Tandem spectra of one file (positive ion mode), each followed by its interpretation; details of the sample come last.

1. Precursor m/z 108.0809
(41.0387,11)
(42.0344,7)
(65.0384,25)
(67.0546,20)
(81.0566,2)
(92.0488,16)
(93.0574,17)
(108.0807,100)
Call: Neutral formula C7H9N ([M+H]+); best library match 2,6-Dimethylpyridine, SMILES n1c(C)cccc1C. Class: Organoheterocyclic compounds / Pyridines and derivatives. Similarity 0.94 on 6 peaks.
Peaks:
  41.0387 = C3H5+
  42.0344 = C2H4N+
  65.0384 = C5H5+
  67.0546 = C5H7+
  92.0488 = C6H6N+
  93.0574 = C6H7N+•
  108.0807 = C7H10N+ precursor

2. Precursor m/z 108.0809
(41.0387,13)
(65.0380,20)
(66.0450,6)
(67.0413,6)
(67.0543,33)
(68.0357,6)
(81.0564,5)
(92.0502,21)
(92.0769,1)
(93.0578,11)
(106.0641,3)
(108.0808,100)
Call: Level 2: 2,6-Dimethylpyridine | C7H9N | [M+H]+ | c1ccc(C)nc1C. Compound class: Pyridines and derivatives. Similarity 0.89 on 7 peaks.
Peaks:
  41.0387 = C3H5+
  65.0380 = C5H5+
  67.0543 = C5H7+
  92.0502 = C6H6N+
  93.0578 = C6H7N+•
  108.0808 = C7H10N+ precursor

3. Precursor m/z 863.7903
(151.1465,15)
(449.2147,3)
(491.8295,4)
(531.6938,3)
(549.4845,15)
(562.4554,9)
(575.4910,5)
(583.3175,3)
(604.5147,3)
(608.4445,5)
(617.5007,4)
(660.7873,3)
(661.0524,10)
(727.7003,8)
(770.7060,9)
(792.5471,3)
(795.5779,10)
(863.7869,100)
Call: No confident match or formula.

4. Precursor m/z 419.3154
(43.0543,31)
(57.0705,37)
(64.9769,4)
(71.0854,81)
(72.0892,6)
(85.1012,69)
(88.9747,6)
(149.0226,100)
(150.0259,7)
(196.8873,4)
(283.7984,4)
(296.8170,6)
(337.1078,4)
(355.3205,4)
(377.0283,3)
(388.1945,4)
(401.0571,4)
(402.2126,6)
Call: [M+H]+ of Bis(3,5,5-trimethylhexyl) phthalate (C26H42O4); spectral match. CC(CCOC(=O)c1ccccc1C(=O)OCCC(C)CC(C)(C)C)CC(C)(C)C Regioisomers cannot be ruled out by MS2. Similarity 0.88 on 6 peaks.
Peaks:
  43.0543 = C3H7+
  57.0705 = C4H9+
  71.0854 = C5H11+
  85.1012 = C6H13+
  149.0226 = C8H5O3+

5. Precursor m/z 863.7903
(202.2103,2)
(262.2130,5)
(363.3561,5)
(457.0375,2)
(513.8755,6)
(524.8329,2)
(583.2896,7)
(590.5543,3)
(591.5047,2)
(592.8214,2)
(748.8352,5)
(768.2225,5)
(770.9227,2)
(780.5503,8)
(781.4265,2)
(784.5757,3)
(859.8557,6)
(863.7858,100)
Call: Not annotated.

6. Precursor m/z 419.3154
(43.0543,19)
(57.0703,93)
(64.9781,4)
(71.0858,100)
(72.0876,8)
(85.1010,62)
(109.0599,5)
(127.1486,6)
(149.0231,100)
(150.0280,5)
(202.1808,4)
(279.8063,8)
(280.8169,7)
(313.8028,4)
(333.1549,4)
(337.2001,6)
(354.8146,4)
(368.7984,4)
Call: C26H42O4, seen as [M+H]+. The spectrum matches Bis(3,5,5-trimethylhexyl) phthalate, CC(CCOC(=O)c1ccccc1C(=O)OCCC(C)CC(C)(C)C)CC(C)(C)C (MSI level 2). Isomers are not excluded. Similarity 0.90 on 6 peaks.
Peaks:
  43.0543 = C3H7+
  57.0703 = C4H9+
  71.0858 = C5H11+
  85.1010 = C6H13+
  127.1486 = C9H19+
  149.0231 = C8H5O3+

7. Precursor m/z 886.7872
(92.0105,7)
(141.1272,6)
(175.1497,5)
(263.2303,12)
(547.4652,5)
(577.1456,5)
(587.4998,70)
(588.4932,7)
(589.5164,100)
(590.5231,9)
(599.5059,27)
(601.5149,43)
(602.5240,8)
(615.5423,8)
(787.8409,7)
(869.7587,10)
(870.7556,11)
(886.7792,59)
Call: triacylglycerol; TG 53:4; C56H100O6; [M+NH4]+.
Peaks:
  141.1272 = C9H17O+
  587.4998 = C38H67O4+
  588.4932 = C37H66NO4+
  589.5164 = C38H69O4+
  599.5059 = C39H67O4+
  601.5149 = C39H69O4+
  869.7587 = C56H101O6+
  870.7556 = C55H100NO6+
  886.7792 = C56H104NO6+ precursor

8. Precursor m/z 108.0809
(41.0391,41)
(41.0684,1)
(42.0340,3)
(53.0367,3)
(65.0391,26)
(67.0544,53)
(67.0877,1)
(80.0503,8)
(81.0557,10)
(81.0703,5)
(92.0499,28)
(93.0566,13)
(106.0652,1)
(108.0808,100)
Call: Level 2: 2,6-Dimethylpyridine | C7H9N | [M+H]+ | Cc1cccc(C)n1 Stereochemistry is not determined. (Organoheterocyclic compounds / Pyridines and derivatives). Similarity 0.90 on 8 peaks.
Peaks:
  41.0391 = C3H5+
  42.0340 = C2H4N+
  65.0391 = C5H5+
  67.0544 = C5H7+
  80.0503 = C5H6N+
  92.0499 = C6H6N+
  93.0566 = C6H7N+•
  108.0808 = C7H10N+ precursor

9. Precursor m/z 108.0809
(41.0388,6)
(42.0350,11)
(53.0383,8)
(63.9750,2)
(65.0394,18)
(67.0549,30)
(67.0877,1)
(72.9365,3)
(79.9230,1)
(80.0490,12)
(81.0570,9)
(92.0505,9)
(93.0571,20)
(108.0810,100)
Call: Level 3: C7H9N | [M+H]+ | 2,6-Dimethylpyridine or isomer | Cc1cccc(C)n1. Class: Pyridines and derivatives. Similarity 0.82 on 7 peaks.
Peaks:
  41.0388 = C3H5+
  42.0350 = C2H4N+
  65.0394 = C5H5+
  67.0549 = C5H7+
  80.0490 = C5H6N+
  92.0505 = C6H6N+
  93.0571 = C6H7N+•
  108.0810 = C7H10N+ precursor

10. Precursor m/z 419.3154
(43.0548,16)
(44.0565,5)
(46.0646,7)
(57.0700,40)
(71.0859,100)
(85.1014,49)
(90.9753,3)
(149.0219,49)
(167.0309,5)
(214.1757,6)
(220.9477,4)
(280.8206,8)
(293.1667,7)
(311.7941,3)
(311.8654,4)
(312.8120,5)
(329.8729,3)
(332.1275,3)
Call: C26H42O4, seen as [M+H]+. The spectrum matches Bis(3,5,5-trimethylhexyl) phthalate, CC(CCOC(=O)c1ccccc1C(=O)OCCC(C)CC(C)(C)C)CC(C)(C)C (MSI level 2). Alternative with the same formula: Maxacalcitol (C=C1C(=CC=C2CCCC3(C)C2CCC3C(C)OCCC(C)(C)O)CC(O)CC1O). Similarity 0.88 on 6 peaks.
Peaks:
  43.0548 = C3H7+
  57.0700 = C4H9+
  71.0859 = C5H11+
  85.1014 = C6H13+
  149.0219 = C8H5O3+

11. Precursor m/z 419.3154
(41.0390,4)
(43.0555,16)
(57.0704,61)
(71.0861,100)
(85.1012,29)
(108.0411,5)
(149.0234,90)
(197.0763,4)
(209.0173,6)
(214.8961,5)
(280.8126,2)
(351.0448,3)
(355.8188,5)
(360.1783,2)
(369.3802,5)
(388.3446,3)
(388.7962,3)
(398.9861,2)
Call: Level 2: Bis(3,5,5-trimethylhexyl) phthalate | C26H42O4 | [M+H]+ | CC(CCOC(=O)c1ccccc1C(=O)OCCC(C)CC(C)(C)C)CC(C)(C)C Ambiguous: Diisononyl phthalate (CC(C)CCCCCCOC(=O)c1ccccc1C(=O)OCCCCCCC(C)C) fits too. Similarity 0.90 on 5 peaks.
Peaks:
  57.0704 = C4H9+
  71.0861 = C5H11+
  85.1012 = C6H13+
  149.0234 = C8H5O3+

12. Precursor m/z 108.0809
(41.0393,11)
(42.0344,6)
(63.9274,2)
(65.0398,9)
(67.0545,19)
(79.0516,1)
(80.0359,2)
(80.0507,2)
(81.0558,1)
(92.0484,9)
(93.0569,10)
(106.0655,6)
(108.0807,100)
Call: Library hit: 2,6-Dimethylpyridine; C7H9N; [M+H]+; Cc1cccc(C)n1. (Organoheterocyclic compounds / Pyridines and derivatives). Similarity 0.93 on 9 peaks.
Peaks:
  41.0393 = C3H5+
  42.0344 = C2H4N+
  67.0545 = C5H7+
  92.0484 = C6H6N+
  93.0569 = C6H7N+•
  108.0807 = C7H10N+ precursor

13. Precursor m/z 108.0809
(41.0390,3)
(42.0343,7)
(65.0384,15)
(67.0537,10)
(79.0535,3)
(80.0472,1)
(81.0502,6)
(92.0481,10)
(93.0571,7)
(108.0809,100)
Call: [M+H]+, C7H9N, Cc1cccc(C)n1, 2,6-Dimethylpyridine [level 2] Ambiguous: 3,5-Dimethylpyridine (Cc1cncc(C)c1) fits too. Belongs to Pyridines and derivatives. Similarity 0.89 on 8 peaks.
Peaks:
  41.0390 = C3H5+
  42.0343 = C2H4N+
  65.0384 = C5H5+
  67.0537 = C5H7+
  79.0535 = C6H7+
  92.0481 = C6H6N+
  93.0571 = C6H7N+•
  108.0809 = C7H10N+ precursor

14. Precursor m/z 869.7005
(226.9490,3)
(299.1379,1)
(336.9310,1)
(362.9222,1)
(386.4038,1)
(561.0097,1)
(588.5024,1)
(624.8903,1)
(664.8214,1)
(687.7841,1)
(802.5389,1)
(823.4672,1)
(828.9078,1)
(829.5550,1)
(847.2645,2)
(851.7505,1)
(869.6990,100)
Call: No annotation.

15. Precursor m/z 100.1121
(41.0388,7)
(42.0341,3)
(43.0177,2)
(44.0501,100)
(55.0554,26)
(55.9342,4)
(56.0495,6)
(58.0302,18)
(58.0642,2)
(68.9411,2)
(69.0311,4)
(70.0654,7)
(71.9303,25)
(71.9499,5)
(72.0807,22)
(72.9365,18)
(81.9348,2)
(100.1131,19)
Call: Ion C6H14N+, likely [M+H]+ of C6H13N; structure open. Estimated probability 0.97.
Peaks:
  41.0388 = C3H5+
  44.0501 = C2H6N+
  55.0554 = C4H7+
  56.0495 = C3H6N+
  70.0654 = C4H8N+
  72.0807 = C4H10N+
  100.1131 = C6H14N+ precursor
Ranked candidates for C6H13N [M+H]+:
  0.13 CC1CCCCN1
  0.06 Cyclohexylamine, NC1CCCCC1
  0.03 2,5-dimethylpyrrolidine, CC1CCC(C)N1
  0.78 something else

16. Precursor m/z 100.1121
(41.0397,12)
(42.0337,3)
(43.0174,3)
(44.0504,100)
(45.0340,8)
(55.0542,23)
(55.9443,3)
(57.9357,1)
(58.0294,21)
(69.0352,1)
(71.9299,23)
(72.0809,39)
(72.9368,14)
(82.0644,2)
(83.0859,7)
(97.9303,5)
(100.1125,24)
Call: Ion C6H14N+, likely [M+H]+ of C6H13N; structure open. Estimated probability 0.97.
Peaks:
  41.0397 = C3H5+
  44.0504 = C2H6N+
  55.0542 = C4H7+
  72.0809 = C4H10N+
  83.0859 = C6H11+
  100.1125 = C6H14N+ precursor
Ranked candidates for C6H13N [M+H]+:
  0.13 CC1CCCCN1
  0.06 Cyclohexylamine, NC1CCCCC1
  0.03 2,5-dimethylpyrrolidine, CC1CCC(C)N1
  0.78 something else

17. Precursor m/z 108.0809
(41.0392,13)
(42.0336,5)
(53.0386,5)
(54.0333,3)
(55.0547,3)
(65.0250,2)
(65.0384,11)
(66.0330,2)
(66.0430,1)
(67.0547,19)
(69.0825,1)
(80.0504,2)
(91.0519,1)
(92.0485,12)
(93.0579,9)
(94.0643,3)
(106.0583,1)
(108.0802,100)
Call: [M+H]+ of C7H9N. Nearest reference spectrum 2,6-Dimethylpyridine, Cc1cccc(C)n1; the fit is partial, so an isomer is as likely. Compound class: Pyridines and derivatives. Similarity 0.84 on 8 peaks.
Peaks:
  41.0392 = C3H5+
  42.0336 = C2H4N+
  65.0384 = C5H5+
  67.0547 = C5H7+
  80.0504 = C5H6N+
  92.0485 = C6H6N+
  93.0579 = C6H7N+•
  108.0802 = C7H10N+ precursor

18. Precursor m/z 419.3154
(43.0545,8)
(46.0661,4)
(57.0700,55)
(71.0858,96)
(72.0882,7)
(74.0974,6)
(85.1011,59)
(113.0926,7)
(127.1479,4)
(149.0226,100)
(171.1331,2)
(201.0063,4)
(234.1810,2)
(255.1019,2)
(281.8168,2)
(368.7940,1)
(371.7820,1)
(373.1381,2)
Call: [M+H]+, C26H42O4, CC(CCOC(=O)c1ccccc1C(=O)OCCC(C)CC(C)(C)C)CC(C)(C)C, Bis(3,5,5-trimethylhexyl) phthalate [level 2] Ambiguous: Maxacalcitol (C=C1C(=CC=C2CCCC3(C)C2CCC3C(C)OCCC(C)(C)O)CC(O)CC1O) fits too. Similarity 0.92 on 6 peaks.
Peaks:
  43.0545 = C3H7+
  57.0700 = C4H9+
  71.0858 = C5H11+
  85.1011 = C6H13+
  127.1479 = C9H19+
  149.0226 = C8H5O3+

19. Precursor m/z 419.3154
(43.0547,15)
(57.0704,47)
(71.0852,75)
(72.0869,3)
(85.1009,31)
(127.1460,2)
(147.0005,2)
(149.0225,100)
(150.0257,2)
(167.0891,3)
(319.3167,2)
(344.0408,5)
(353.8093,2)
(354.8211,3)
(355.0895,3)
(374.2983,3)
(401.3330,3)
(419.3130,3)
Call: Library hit: Bis(3,5,5-trimethylhexyl) phthalate; C26H42O4; [M+H]+; CC(CCOC(=O)c1ccccc1C(=O)OCCC(C)CC(C)(C)C)CC(C)(C)C. The spectrum does not separate it from Maxacalcitol (C=C1C(=CC=C2CCCC3(C)C2CCC3C(C)OCCC(C)(C)O)CC(O)CC1O). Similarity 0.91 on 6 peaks.
Peaks:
  43.0547 = C3H7+
  57.0704 = C4H9+
  71.0852 = C5H11+
  85.1009 = C6H13+
  149.0225 = C8H5O3+
  419.3130 = C26H43O4+ precursor

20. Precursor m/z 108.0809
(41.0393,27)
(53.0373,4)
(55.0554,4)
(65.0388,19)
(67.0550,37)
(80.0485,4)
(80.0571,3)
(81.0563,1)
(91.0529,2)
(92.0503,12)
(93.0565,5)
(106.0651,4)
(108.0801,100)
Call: [M+H]+, C7H9N, Cc1cccc(C)n1, 2,6-Dimethylpyridine [level 2]. Compound class: Pyridines and derivatives. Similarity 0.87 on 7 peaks.
Peaks:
  41.0393 = C3H5+
  65.0388 = C5H5+
  67.0550 = C5H7+
  80.0485 = C5H6N+
  92.0503 = C6H6N+
  108.0801 = C7H10N+ precursor

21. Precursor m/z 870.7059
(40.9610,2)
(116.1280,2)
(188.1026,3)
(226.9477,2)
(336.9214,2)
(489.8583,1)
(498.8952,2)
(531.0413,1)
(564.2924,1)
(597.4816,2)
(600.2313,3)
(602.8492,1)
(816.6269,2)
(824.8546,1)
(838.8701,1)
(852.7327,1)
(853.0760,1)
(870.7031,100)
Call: Unknown.

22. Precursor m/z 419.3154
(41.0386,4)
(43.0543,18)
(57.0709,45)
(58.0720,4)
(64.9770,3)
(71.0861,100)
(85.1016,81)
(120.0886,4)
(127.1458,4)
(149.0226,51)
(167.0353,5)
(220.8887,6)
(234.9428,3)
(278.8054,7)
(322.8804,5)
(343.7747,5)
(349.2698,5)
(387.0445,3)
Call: Bis(3,5,5-trimethylhexyl) phthalate, C26H42O4, [M+H]+, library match (level 2). SMILES CC(CCOC(=O)c1ccccc1C(=O)OCCC(C)CC(C)(C)C)CC(C)(C)C Stereochemistry is not determined. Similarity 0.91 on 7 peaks.
Peaks:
  43.0543 = C3H7+
  57.0709 = C4H9+
  71.0861 = C5H11+
  85.1016 = C6H13+
  149.0226 = C8H5O3+

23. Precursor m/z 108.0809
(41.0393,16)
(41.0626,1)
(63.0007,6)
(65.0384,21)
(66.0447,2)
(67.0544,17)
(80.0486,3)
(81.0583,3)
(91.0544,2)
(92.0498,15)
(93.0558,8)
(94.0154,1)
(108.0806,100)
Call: [M+H]+, C7H9N, Cc1cccc(C)n1, 2,6-Dimethylpyridine [level 2]. Belongs to Pyridines and derivatives. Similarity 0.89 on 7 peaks.
Peaks:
  41.0393 = C3H5+
  65.0384 = C5H5+
  67.0544 = C5H7+
  80.0486 = C5H6N+
  92.0498 = C6H6N+
  108.0806 = C7H10N+ precursor

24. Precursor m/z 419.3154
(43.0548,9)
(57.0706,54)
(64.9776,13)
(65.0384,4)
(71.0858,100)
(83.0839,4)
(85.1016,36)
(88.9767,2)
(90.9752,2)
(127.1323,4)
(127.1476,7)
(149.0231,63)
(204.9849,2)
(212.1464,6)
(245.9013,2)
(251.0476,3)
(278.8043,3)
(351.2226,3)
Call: C26H42O4, seen as [M+H]+. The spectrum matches Bis(3,5,5-trimethylhexyl) phthalate, CC(CCOC(=O)c1ccccc1C(=O)OCCC(C)CC(C)(C)C)CC(C)(C)C (MSI level 2). Could also be Maxacalcitol (C=C1C(=CC=C2CCCC3(C)C2CCC3C(C)OCCC(C)(C)O)CC(O)CC1O). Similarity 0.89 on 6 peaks.
Peaks:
  43.0548 = C3H7+
  57.0706 = C4H9+
  71.0858 = C5H11+
  85.1016 = C6H13+
  127.1476 = C9H19+
  149.0231 = C8H5O3+

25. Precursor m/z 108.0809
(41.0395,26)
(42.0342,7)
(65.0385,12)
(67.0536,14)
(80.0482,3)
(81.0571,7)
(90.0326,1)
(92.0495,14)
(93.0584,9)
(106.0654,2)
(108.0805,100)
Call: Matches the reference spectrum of 2,6-Dimethylpyridine. Formula C7H9N, ion [M+H]+, structure Cc1cccc(C)n1. (Organoheterocyclic compounds > Pyridines and derivatives). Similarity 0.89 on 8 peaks.
Peaks:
  41.0395 = C3H5+
  42.0342 = C2H4N+
  65.0385 = C5H5+
  67.0536 = C5H7+
  80.0482 = C5H6N+
  92.0495 = C6H6N+
  93.0584 = C6H7N+•
  108.0805 = C7H10N+ precursor

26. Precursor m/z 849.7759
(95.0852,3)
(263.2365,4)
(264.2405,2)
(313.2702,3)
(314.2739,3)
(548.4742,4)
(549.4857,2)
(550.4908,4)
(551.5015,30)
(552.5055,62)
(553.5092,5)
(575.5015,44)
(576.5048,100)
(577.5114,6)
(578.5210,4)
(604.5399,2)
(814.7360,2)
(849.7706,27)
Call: Unknown.

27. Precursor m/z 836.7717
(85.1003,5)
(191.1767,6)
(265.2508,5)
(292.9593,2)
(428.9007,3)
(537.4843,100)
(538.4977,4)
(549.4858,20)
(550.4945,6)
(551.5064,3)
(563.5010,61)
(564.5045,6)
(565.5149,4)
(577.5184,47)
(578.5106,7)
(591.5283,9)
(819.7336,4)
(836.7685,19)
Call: triacylglycerol; TG 49:1; C52H98O6; [M+NH4]+. Only the total of carbons and double bonds is known.
Peaks:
  85.1003 = C6H13+
  265.2508 = C18H33O+
  537.4843 = C34H65O4+
  549.4858 = C35H65O4+
  563.5010 = C36H67O4+
  577.5184 = C37H69O4+
  578.5106 = C36H68NO4+
  836.7685 = C52H102NO6+ precursor

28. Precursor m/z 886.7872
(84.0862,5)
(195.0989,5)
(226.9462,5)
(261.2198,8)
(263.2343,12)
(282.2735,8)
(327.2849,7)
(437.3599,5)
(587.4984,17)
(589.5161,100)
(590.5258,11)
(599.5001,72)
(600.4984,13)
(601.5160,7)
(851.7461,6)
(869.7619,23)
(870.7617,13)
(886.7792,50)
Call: Lipid: TG 53:4 (C56H100O6, [M+NH4]+).
Peaks:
  261.2198 = C18H29O+
  263.2343 = C18H31O+
  437.3599 = C27H49O4+
  587.4984 = C38H67O4+
  589.5161 = C38H69O4+
  590.5258 = C38H70O4+•
  599.5001 = C39H67O4+
  600.4984 = C38H66NO4+
  601.5160 = C39H69O4+
  851.7461 = C56H99O5+
  869.7619 = C56H101O6+
  870.7617 = C56H102O6+•
  886.7792 = C56H104NO6+ precursor

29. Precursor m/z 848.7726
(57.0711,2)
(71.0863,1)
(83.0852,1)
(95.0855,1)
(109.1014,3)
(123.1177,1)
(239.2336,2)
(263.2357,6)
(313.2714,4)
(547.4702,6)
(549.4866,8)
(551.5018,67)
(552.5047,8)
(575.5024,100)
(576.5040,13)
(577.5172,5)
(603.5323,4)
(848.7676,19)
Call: Level 3: TG 50:2 | C53H98O6 | [M+NH4]+.
Peaks:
  263.2357 = C18H31O+
  547.4702 = C35H63O4+
  549.4866 = C35H65O4+
  551.5018 = C35H67O4+
  575.5024 = C37H67O4+
  577.5172 = C37H69O4+
  603.5323 = C39H71O4+
  848.7676 = C53H102NO6+ precursor

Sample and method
Source: Homo sapiens
Acquired on: 6545 Q-TOF LC/MS
Study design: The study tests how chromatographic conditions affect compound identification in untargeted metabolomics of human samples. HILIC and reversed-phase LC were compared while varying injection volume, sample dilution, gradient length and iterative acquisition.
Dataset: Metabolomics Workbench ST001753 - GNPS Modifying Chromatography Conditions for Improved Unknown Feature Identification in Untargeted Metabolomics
